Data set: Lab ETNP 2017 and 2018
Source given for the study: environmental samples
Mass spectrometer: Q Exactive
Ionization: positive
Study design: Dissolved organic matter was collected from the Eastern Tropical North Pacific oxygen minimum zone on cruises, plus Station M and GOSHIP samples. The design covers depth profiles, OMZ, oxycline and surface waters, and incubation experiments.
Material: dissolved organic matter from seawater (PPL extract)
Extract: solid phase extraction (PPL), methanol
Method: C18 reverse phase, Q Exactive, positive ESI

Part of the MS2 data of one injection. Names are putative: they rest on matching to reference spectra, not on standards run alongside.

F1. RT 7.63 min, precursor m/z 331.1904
81.0702 12 = C6H9+, 93.0699 12 = C7H9+, 95.0856 20 = C7H11+, 107.0856 17 = C8H11+, 119.0854 13 = C9H11+, 121.1014 13 = C9H13+, 133.1017 12 = C10H13+, 145.1015 14, 157.1012 18 = C12H13+, 159.1171 13 = C12H15+, 169.1006 12 = C13H13+, 171.1172 19 = C13H15+, 183.1170 16 = C14H15+, 197.1329 14 = C15H17+, 211.1125 18 = C15H15O+, 211.1479 14 = C16H19+, 225.1283 18 = C16H17O+, 229.1221 13 = C15H17O2+, 257.1549 13, 267.1399 12, 271.1335 16 = C17H19O3+, 271.1687 17 = C18H23O2+, 285.1492 18 = C18H21O3+, 285.1851 24 = C19H25O2+, 295.1697 15 = C20H23O2+, 313.1438 21, 313.1803 42 = C20H25O3+, 331.1905 100 = C20H27O4+ (precursor)
ID: The ion is C20H27O4+.

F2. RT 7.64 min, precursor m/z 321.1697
95.0855 17 = C7H11+, 105.0699 18 = C8H9+, 107.0856 20 = C8H11+, 109.0649 25 = C7H9O+, 119.0856 20 = C9H11+, 121.1013 20 = C9H13+, 133.1012 16 = C10H13+, 145.1012 22, 149.0963 16 = C10H13O+, 157.1015 17 = C12H13+, 159.0809 17 = C11H11O+, 159.1169 20 = C12H15+, 161.0963 18 = C11H13O+, 171.1167 18 = C13H15+, 173.0964 19 = C12H13O+, 173.1325 23 = C13H17+, 187.1119 17 = C13H15O+, 215.1428 22 = C15H19O+, 229.1222 18 = C15H17O2+, 243.1116 22, 243.1382 26 = C16H19O2+, 257.1540 38 = C17H21O2+, 261.1481 20 = C16H21O3+, 275.1644 36 = C17H23O3+, 285.1485 24 = C18H21O3+, 303.1595 48 = C18H23O4+, 303.1952 21, 321.1691 100 = C18H25O5+ (precursor)
ID: C18H25O5+; most likely C18H24O5 as [M+H]+. No structure assigned.

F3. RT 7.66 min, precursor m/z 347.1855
93.0698 13 = C7H9+, 105.0698 14 = C8H9+, 107.0856 16 = C8H11+, 119.0856 13 = C9H11+, 121.1013 12 = C9H13+, 133.1014 14 = C10H13+, 145.1013 13, 157.1009 16 = C12H13+, 159.1167 13 = C12H15+, 161.0959 12 = C11H13O+, 171.1169 16 = C13H15+, 173.0967 13 = C12H13O+, 175.1121 12 = C12H15O+, 201.1277 13 = C14H17O+, 213.1276 13 = C15H17O+, 223.1488 13 = C17H19+, 227.1078 14 = C15H15O2+, 227.1434 13 = C16H19O+, 241.1221 12 = C16H17O2+, 255.1386 12 = C17H19O2+, 269.1542 19 = C18H21O2+, 283.1701 30 = C19H23O2+, 287.1647 18 = C18H23O3+, 301.1804 28 = C19H25O3+, 311.1647 27 = C20H23O3+, 329.1382 14, 329.1750 45 = C20H25O4+, 347.1849 100 = C20H27O5+ (precursor)
ID: The ion is C20H27O5+.

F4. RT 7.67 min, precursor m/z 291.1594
105.0702 18 = C8H9+, 107.0855 25 = C8H11+, 109.0651 19 = C7H9O+, 119.0855 24 = C9H11+, 133.1012 19 = C10H13+, 145.1013 27, 157.1015 30 = C12H13+, 159.1169 27 = C12H15+, 161.0963 17 = C11H13O+, 171.1170 35 = C13H15+, 173.0961 18 = C12H13O+, 175.1120 20 = C12H15O+, 185.0962 21 = C13H13O+, 185.1324 27 = C14H17+, 199.1121 18 = C14H15O+, 203.1071 20 = C13H15O2+, 213.1279 20 = C15H17O+, 214.1804 43, 217.1232 26 = C14H17O2+, 227.1084 18, 227.1437 22 = C16H19O+, 231.1383 29 = C15H19O2+, 245.1163 18, 245.1539 46 = C16H21O2+, 273.1134 19, 273.1493 51 = C17H21O3+, 273.1854 45, 291.1596 100 = C17H23O4+ (precursor)
ID: The ion is C17H23O4+.

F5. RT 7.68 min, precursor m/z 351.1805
93.0700 26 = C7H9+, 107.0858 25 = C8H11+, 121.1013 30 = C9H13+, 133.1012 26 = C10H13+, 145.1014 24, 149.0963 25 = C10H13O+, 157.1013 28 = C12H13+, 159.1169 29 = C12H15+, 171.1172 27 = C13H15+, 173.1323 28 = C13H17+, 175.1120 25 = C12H15O+, 185.1327 29 = C14H17+, 213.1276 30 = C15H17O+, 217.1224 24 = C14H17O2+, 227.1443 25, 231.1386 29 = C15H19O2+, 245.1540 32 = C16H21O2+, 255.1383 30 = C17H19O2+, 259.1331 28 = C16H19O3+, 259.1694 29 = C17H23O2+, 269.1544 25 = C18H21O2+, 273.1491 38 = C17H21O3+, 287.1649 43 = C18H23O3+, 305.1756 33 = C18H25O4+, 315.1595 33 = C19H23O4+, 333.1700 67 = C19H25O5+, 333.2071 27, 351.1790 100 = C19H27O6+ (precursor)
ID: C19H27O6+; most likely C19H26O6 as [M+H]+. No structure assigned.

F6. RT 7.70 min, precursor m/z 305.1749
105.0698 13 = C8H9+, 107.0856 13 = C8H11+, 119.0854 13 = C9H11+, 125.0961 13 = C8H13O+, 133.1013 16 = C10H13+, 145.1013 17, 157.1014 22 = C12H13+, 159.1169 21 = C12H15+, 161.0963 20 = C11H13O+, 163.0756 13 = C10H11O2+, 171.1171 19 = C13H15+, 173.1329 13 = C13H17+, 175.1119 14 = C12H15O+, 185.1325 22 = C14H17+, 189.0911 16 = C12H13O2+, 199.1118 16 = C14H15O+, 199.1486 15 = C15H19+, 203.1070 20 = C13H15O2+, 217.1589 13 = C15H21O+, 227.1433 16 = C16H19O+, 241.1586 16 = C17H21O+, 245.1168 13 = C15H17O3+, 245.1540 26 = C16H21O2+, 259.1692 29 = C17H23O2+, 269.1539 14 = C18H21O2+, 287.1290 12, 287.1643 67 = C18H23O3+, 305.1745 100 = C18H25O4+ (precursor)
ID: The ion is C18H25O4+.

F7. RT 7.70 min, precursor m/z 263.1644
105.0699 11 = C8H9+, 107.0856 9 = C8H11+, 109.0648 8 = C7H9O+, 119.0857 14 = C9H11+, 133.1014 13 = C10H13+, 143.0860 10 = C11H11+, 145.1011 10, 147.0806 16 = C10H11O+, 147.1171 8 = C11H15+, 157.1013 16 = C12H13+, 159.1171 12 = C12H15+, 161.0962 17 = C11H13O+, 161.1323 8 = C12H17+, 171.1171 8 = C13H15+, 175.1120 10 = C12H15O+, 185.1326 9 = C14H17+, 189.0910 16 = C12H13O2+, 189.1277 8 = C13H17O+, 199.1116 9, 199.1479 8 = C15H19+, 203.1068 13 = C13H15O2+, 203.1428 14 = C14H19O+, 207.1015 12, 217.1225 14 = C14H17O2+, 217.1586 14 = C15H21O+, 245.1173 12, 245.1538 31 = C16H21O2+, 263.1645 100 = C16H23O3+ (precursor)
ID: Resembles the [M+H]+ spectrum of parthenolide (C=C1C(=O)OC2C1CCC(C)=CCCC1(C)OC21, m/z 249.1485); the precursor differs by +CH2. 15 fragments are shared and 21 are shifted. Likely C16H22O3, observed as [M+H]+. Likely change: one more CH2 (methylated form or homolog). The formula is firmer than the structure.

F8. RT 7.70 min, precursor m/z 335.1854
95.0857 22 = C7H11+, 107.0855 22 = C8H11+, 119.0856 29 = C9H11+, 133.1011 29 = C10H13+, 135.0804 22 = C9H11O+, 143.0858 20 = C11H11+, 145.1016 27, 149.0964 19 = C10H13O+, 157.1017 22 = C12H13+, 159.1171 29 = C12H15+, 171.1167 29 = C13H15+, 173.0966 26 = C12H13O+, 173.1324 22 = C13H17+, 183.1167 22 = C14H15+, 187.1121 26 = C13H15O+, 197.1326 20 = C15H17+, 229.1232 20 = C15H17O2+, 229.1589 19 = C16H21O+, 243.1383 29 = C16H19O2+, 257.1535 30 = C17H21O2+, 271.1696 42 = C18H23O2+, 275.1645 30 = C17H23O3+, 289.1443 20 = C17H21O4+, 289.1801 34 = C18H25O3+, 299.1647 32 = C19H23O3+, 317.1384 23, 317.1751 60 = C19H25O4+, 335.1849 100 = C19H27O5+ (precursor)
ID: The ion is C19H27O5+.

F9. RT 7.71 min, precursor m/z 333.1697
107.0856 20 = C8H11+, 119.0856 20 = C9H11+, 131.0860 14 = C10H11+, 133.1015 15 = C10H13+, 145.1014 20, 149.0962 14 = C10H13O+, 157.1012 19 = C12H13+, 159.1169 17 = C12H15+, 161.0966 14 = C11H13O+, 171.1167 20 = C13H15+, 173.1324 15 = C13H17+, 185.1324 17 = C14H17+, 195.1168 14 = C15H15+, 199.1479 14 = C15H19+, 209.1326 16 = C16H17+, 213.1275 23 = C15H17O+, 227.1435 22 = C16H19O+, 241.1589 16 = C17H21O+, 255.1383 21 = C17H19O2+, 269.1540 31 = C18H21O2+, 273.1491 22 = C17H21O3+, 287.1645 35 = C18H23O3+, 287.2004 16, 297.1493 23 = C19H21O3+, 297.1852 20, 315.1591 41 = C19H23O4+, 315.1957 33, 333.1690 100 = C19H25O5+ (precursor)
ID: The ion is C19H25O5+.

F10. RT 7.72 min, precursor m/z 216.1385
84.0446 12 = C4H6NO+, 91.0542 2 = C7H7+, 110.0602 1 = C6H8NO+, 117.0699 3 = C9H9+, 124.0758 10 = C7H10NO+, 129.0699 2 = C10H9+, 138.0914 10 = C8H12NO+, 155.0855 1 = C12H11+, 157.1015 2 = C12H13+, 171.1164 1 = C13H15+, 181.1007 1 = C14H13+, 188.1433 2 = C13H18N+, 216.1386 100 = C14H18NO+ (precursor)
ID: C14H18NO+; most likely C14H17NO as [M+H]+. No structure assigned.
Candidates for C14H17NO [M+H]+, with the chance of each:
5-benzyl-1,2,5,6,7,8-hexahydropyrrolizin-3-one, O=C1CCC2CCC(Cc3ccccc3)N12 (0.45)
not listed (0.55)

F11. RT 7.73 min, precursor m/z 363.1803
81.0701 14 = C6H9+, 93.0699 15 = C7H9+, 95.0856 29 = C7H11+, 107.0856 16 = C8H11+, 119.0859 16 = C9H11+, 121.1012 13 = C9H13+, 145.1016 15, 157.1015 23 = C12H13+, 159.1172 15 = C12H15+, 171.1169 20 = C13H15+, 173.0966 14 = C12H13O+, 175.1121 14 = C12H15O+, 197.1320 13 = C15H17+, 199.1121 13 = C14H15O+, 217.1228 16 = C14H17O2+, 243.1384 15 = C16H19O2+, 257.1543 17 = C17H21O2+, 271.1693 19 = C18H23O2+, 281.1537 13 = C19H21O2+, 285.1488 20 = C18H21O3+, 299.1641 27 = C19H23O3+, 303.1604 14, 317.1746 27 = C19H25O4+, 327.1590 21 = C20H23O4+, 331.1540 13 = C19H23O5+, 345.1697 44 = C20H25O5+, 345.2074 16, 363.1787 100 = C20H27O6+ (precursor)
ID: The ion is C20H27O6+.

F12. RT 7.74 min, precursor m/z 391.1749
81.0700 4, 93.0701 3, 95.0856 5 = C7H11+, 107.0856 4, 109.0649 3, 119.0860 4, 133.1013 3, 145.1008 4, 149.0235 100 = C8H5O3+, 157.1015 3, 161.0961 4, 167.0345 10 = C8H7O4+, 171.1170 4 = C13H15+, 173.0964 3, 183.1165 4, 187.1124 4, 239.1431 3, 285.1844 3, 299.1645 3, 313.1441 4, 327.1578 4, 327.1958 4, 345.1703 3, 355.1911 5, 359.1475 3, 373.1649 5 = C21H25O6+, 373.2009 7, 391.1726 33 = C21H27O7+ (precursor)
ID: C21H27O7+; most likely C21H26O7 as [M+H]+. No structure assigned.

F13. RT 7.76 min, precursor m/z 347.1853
95.0856 10 = C7H11+, 105.0701 10 = C8H9+, 107.0857 16 = C8H11+, 119.0854 14 = C9H11+, 121.1011 10 = C9H13+, 135.0802 12 = C9H11O+, 145.1015 14, 149.0965 11 = C10H13O+, 157.1015 12 = C12H13+, 159.1167 13 = C12H15+, 161.0963 11 = C11H13O+, 171.1166 12 = C13H15+, 183.1173 12 = C14H15+, 185.1324 10 = C14H17+, 203.1067 12 = C13H15O2+, 209.1323 14 = C16H17+, 241.1595 14 = C17H21O+, 255.1379 12 = C17H19O2+, 255.1746 12 = C18H23O+, 269.1540 24 = C18H21O2+, 283.1696 28 = C19H23O2+, 287.1646 18 = C18H23O3+, 301.1439 12 = C18H21O4+, 301.1802 31 = C19H25O3+, 311.1642 20 = C20H23O3+, 329.1373 15, 329.1753 40 = C20H25O4+, 347.1850 100 = C20H27O5+ (precursor)
ID: The ion is C20H27O5+.

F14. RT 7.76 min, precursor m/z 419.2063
81.0701 13 = C6H9+, 93.0699 22 = C7H9+, 95.0492 15 = C6H7O+, 95.0857 16 = C7H11+, 105.0700 15 = C8H9+, 107.0855 21 = C8H11+, 109.0649 15 = C7H9O+, 119.0859 14 = C9H11+, 121.1013 16 = C9H13+, 133.1015 16 = C10H13+, 145.1014 14, 147.1173 15 = C11H15+, 149.0966 16 = C10H13O+, 157.1013 13 = C12H13+, 161.0961 14 = C11H13O+, 171.1172 15 = C13H15+, 183.1173 16 = C14H15+, 187.1117 14 = C13H15O+, 201.1125 13 = C10H17O4+, 295.1698 14 = C20H23O2+, 323.1653 14 = C21H23O3+, 337.1809 13 = C22H25O3+, 341.1752 19 = C21H25O4+, 355.1906 17 = C22H27O4+, 383.1816 19, 387.1793 14 = C22H27O6+, 401.1950 28 = C23H29O6+, 419.2066 100 = C23H31O7+ (precursor)
ID: C23H31O7+; most likely C23H30O7 as [M+H]+. No structure assigned.

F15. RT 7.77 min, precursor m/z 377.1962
81.0702 27 = C6H9+, 105.0702 14 = C8H9+, 107.0855 15 = C8H11+, 119.0855 17 = C9H11+, 121.1012 16 = C9H13+, 133.1013 23 = C10H13+, 147.0805 14 = C10H11O+, 157.1012 19 = C12H13+, 159.1171 18 = C12H15+, 161.0965 14 = C11H13O+, 171.1167 20 = C13H15+, 173.0968 15 = C12H13O+, 183.1170 14 = C14H15+, 187.1115 17 = C13H15O+, 211.1121 18 = C15H15O+, 225.1291 15, 257.1537 14 = C17H21O2+, 271.1692 18 = C18H23O2+, 281.1535 16 = C19H21O2+, 285.1493 18 = C18H21O3+, 285.1852 14 = C19H25O2+, 299.1643 23 = C19H23O3+, 313.1805 24 = C20H25O3+, 317.1745 15 = C19H25O4+, 327.1573 15, 341.1747 21 = C21H25O4+, 359.1853 36 = C21H27O5+, 377.1950 100 = C21H29O6+ (precursor)
ID: C21H29O6+; most likely C21H28O6 as [M+H]+. No structure assigned.

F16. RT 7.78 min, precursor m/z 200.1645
79.0544 7 = C6H7+, 81.0701 100 = C6H9+, 83.0493 3, 83.0857 6 = C6H11+, 85.0650 48 = C5H9O+, 88.9684 3, 91.0543 10 = C7H7+, 93.0701 4, 95.0856 100 = C7H11+, 97.0650 9 = C6H9O+, 97.1013 3, 99.0804 8 = C6H11O+, 105.0700 14 = C8H9+, 107.0853 4 = C8H11+, 116.1433 7 = C7H18N+, 119.0857 15 = C9H11+, 121.1012 13 = C9H13+, 123.1169 16 = C9H15+, 128.9508 10, 135.9452 4, 137.1325 8 = C10H17+, 146.9615 11, 147.1169 51 = C11H15+, 153.9562 3, 158.9613 4, 165.1276 34 = C11H17O+, 183.1382 16 = C11H19O2+, 200.1649 7 = C11H22NO2+ (precursor)
ID: The ion is C11H22NO2+.

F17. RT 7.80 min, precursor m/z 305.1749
83.0858 14, 107.0856 19 = C8H11+, 109.0652 13 = C7H9O+, 125.0963 28 = C8H13O+, 137.0962 13 = C9H13O+, 145.1014 17, 157.1014 21 = C12H13+, 159.1171 21 = C12H15+, 161.0963 21 = C11H13O+, 163.0756 19, 171.1169 23 = C13H15+, 173.1327 15, 175.1119 14 = C12H15O+, 185.0966 15 = C13H13O+, 185.1325 18 = C14H17+, 187.1121 15 = C13H15O+, 189.0913 13 = C12H13O2+, 199.1486 19, 201.1272 17 = C14H17O+, 203.1068 23 = C13H15O2+, 227.1434 16 = C16H19O+, 241.1590 16 = C17H21O+, 245.1162 14, 245.1540 38 = C16H21O2+, 259.1693 29 = C17H23O2+, 269.1541 18 = C18H21O2+, 287.1645 73 = C18H23O3+, 305.1749 100 = C18H25O4+ (precursor)
ID: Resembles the [M+H]+ spectrum of parthenolide (C=C1C(=O)OC2C1CCC(C)=CCCC1(C)OC21, m/z 249.1485); the precursor differs by +C3H4O. (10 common, 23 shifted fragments) That gives C18H24O4 ([M+H]+). The formula is firmer than the structure.

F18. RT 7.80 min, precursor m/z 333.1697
93.0700 12 = C7H9+, 95.0856 12 = C7H11+, 107.0856 13 = C8H11+, 109.0648 12 = C7H9O+, 119.0855 18 = C9H11+, 121.1012 12 = C9H13+, 133.1014 16 = C10H13+, 135.0806 12 = C9H11O+, 145.1011 17, 157.1012 16 = C12H13+, 159.1170 16 = C12H15+, 171.1169 15 = C13H15+, 173.1325 13 = C13H17+, 185.1326 16 = C14H17+, 187.1124 13 = C13H15O+, 209.1334 12 = C16H17+, 213.1277 15 = C15H17O+, 227.1430 14 = C16H19O+, 241.1595 13 = C17H21O+, 255.1374 15 = C17H19O2+, 269.1541 24 = C18H21O2+, 273.1490 16 = C17H21O3+, 287.1642 29 = C18H23O3+, 297.1488 15 = C19H21O3+, 297.1852 17, 315.1594 38 = C19H23O4+, 315.1958 26, 333.1687 100 = C19H25O5+ (precursor)
ID: The ion is C19H25O5+.

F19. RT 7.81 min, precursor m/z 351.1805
107.0858 27 = C8H11+, 109.1013 24 = C8H13+, 119.0859 33 = C9H11+, 121.1012 29 = C9H13+, 123.0806 23 = C8H11O+, 133.1012 26 = C10H13+, 145.1014 29, 149.0962 24 = C10H13O+, 157.1018 27 = C12H13+, 159.1169 28 = C12H15+, 171.1166 31 = C13H15+, 213.1277 30 = C15H17O+, 227.1432 28 = C16H19O+, 231.1381 24 = C15H19O2+, 245.1535 30 = C16H21O2+, 255.1382 29 = C17H19O2+, 259.1339 31 = C16H19O3+, 259.1690 31 = C17H23O2+, 273.1492 40 = C17H21O3+, 287.1642 48 = C18H23O3+, 291.1594 24 = C17H23O4+, 305.1753 36 = C18H25O4+, 315.1588 40 = C19H23O4+, 315.1958 27, 319.1543 26 = C18H23O5+, 333.1696 67 = C19H25O5+, 333.2067 31, 351.1785 100 = C19H27O6+ (precursor)
ID: C19H27O6+; most likely C19H26O6 as [M+H]+. No structure assigned.

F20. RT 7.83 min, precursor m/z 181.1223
79.0545 2 = C6H7+, 81.0701 2 = C6H9+, 83.0494 1, 91.0543 1 = C7H7+, 93.0699 6 = C7H9+, 95.0491 1, 95.0856 6 = C7H11+, 97.0647 1 = C6H9O+, 97.9913 1, 105.0700 1 = C8H9+, 107.0856 13 = C8H11+, 109.1013 1 = C8H13+, 116.0019 1, 119.0856 1 = C9H11+, 121.0651 2 = C8H9O+, 121.1013 10 = C9H13+, 123.0805 3 = C8H11O+, 125.0598 3 = C7H9O2+, 135.0809 1, 135.1169 24 = C10H15+, 137.0961 1, 137.1327 1 = C10H17+, 139.0754 4 = C8H11O2+, 145.1012 6, 149.0965 2, 153.1273 2 = C10H17O+, 163.1119 18 = C11H15O+, 181.1224 100 = C11H17O2+ (precursor)
ID: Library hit: Dihydroactinidiolide; C11H16O2; [M+H]+; CC1(C)CCCC2(C)OC(=O)C=C12. Stereochemistry is not determined. Class: Organoheterocyclic compounds > Benzofurans.

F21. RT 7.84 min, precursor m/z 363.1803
93.0699 17 = C7H9+, 95.0856 15 = C7H11+, 107.0858 19 = C8H11+, 109.0650 18 = C7H9O+, 119.0856 19 = C9H11+, 121.0647 15 = C8H9O+, 121.1015 14 = C9H13+, 123.0804 14 = C8H11O+, 133.1014 14 = C10H13+, 145.1014 15, 157.1013 17 = C12H13+, 159.1167 16 = C12H15+, 173.0963 14 = C12H13O+, 187.1115 16 = C13H15O+, 211.1116 14 = C15H15O+, 229.1221 15 = C15H17O2+, 239.1440 18 = C17H19O+, 243.1385 22 = C16H19O2+, 257.1551 20, 271.1698 19 = C18H23O2+, 285.1487 25 = C18H21O3+, 299.1648 32 = C19H23O3+, 303.1593 15 = C18H23O4+, 317.1752 28 = C19H25O4+, 327.1595 21 = C20H23O4+, 345.1696 49 = C20H25O5+, 345.2076 18, 363.1791 100 = C20H27O6+ (precursor)
ID: The ion is C20H27O6+.

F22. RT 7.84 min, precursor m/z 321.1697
95.0856 15 = C7H11+, 105.0700 15 = C8H9+, 107.0855 20 = C8H11+, 109.0648 18 = C7H9O+, 119.0854 17 = C9H11+, 121.1013 17 = C9H13+, 133.1013 19 = C10H13+, 135.0805 15 = C9H11O+, 145.1013 23, 157.1017 16 = C12H13+, 159.1169 17 = C12H15+, 161.0965 18 = C11H13O+, 171.1171 17 = C13H15+, 173.0970 17 = C12H13O+, 173.1329 16 = C13H17+, 187.1118 19 = C13H15O+, 201.1279 18 = C14H17O+, 215.1432 24 = C15H19O+, 243.1384 23 = C16H19O2+, 257.1541 32 = C17H21O2+, 261.1493 24 = C16H21O3+, 261.1855 39, 275.1645 31 = C17H23O3+, 285.1488 20 = C18H21O3+, 285.1849 17, 303.1593 56 = C18H23O4+, 303.1955 19, 321.1692 100 = C18H25O5+ (precursor)
ID: C18H25O5+; most likely C18H24O5 as [M+H]+. No structure assigned.
